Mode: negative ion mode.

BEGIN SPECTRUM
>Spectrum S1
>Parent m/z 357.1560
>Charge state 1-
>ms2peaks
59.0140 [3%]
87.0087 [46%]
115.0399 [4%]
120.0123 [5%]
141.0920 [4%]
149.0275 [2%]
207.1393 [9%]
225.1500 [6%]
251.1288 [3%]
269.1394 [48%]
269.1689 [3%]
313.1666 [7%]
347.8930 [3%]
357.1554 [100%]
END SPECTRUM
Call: Composition C17H25O8-; not identified further. Estimated probability 0.98. tR 9.4 min. CE 30.

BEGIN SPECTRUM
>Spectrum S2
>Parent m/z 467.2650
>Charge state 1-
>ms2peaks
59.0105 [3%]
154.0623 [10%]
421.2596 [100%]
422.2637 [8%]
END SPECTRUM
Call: Composition C25H39O8-; not identified further. Estimated probability 0.96. tR 9.5 min. CE 30.

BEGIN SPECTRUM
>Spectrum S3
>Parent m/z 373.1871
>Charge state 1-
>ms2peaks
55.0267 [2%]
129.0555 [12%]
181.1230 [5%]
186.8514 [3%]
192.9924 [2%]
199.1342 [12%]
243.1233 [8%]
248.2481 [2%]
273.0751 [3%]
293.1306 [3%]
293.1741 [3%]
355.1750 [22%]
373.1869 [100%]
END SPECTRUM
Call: Composition C18H29O8-; not identified further. Estimated probability 1.00. tR 9.5 min. CE 30.

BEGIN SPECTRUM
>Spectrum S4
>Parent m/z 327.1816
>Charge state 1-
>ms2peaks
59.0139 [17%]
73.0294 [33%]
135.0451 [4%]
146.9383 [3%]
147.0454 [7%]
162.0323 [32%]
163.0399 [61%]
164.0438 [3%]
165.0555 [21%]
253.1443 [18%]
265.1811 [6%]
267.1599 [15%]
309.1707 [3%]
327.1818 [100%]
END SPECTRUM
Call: Composition C17H27O6-; not identified further. Estimated probability 0.98. tR 9.6 min. CE 30.

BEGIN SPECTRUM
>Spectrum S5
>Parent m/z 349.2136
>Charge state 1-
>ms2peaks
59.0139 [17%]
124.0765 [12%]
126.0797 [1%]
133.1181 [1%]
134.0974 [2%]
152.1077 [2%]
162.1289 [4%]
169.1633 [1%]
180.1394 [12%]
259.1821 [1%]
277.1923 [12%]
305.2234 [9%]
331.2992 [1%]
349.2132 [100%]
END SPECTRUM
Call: Tentative composition C19H29N2O4-. Estimated probability 0.70. tR 9.6 min. CE 30.

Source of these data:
Acquired on: Thermo Scientific Q Exactive Plus
Accession: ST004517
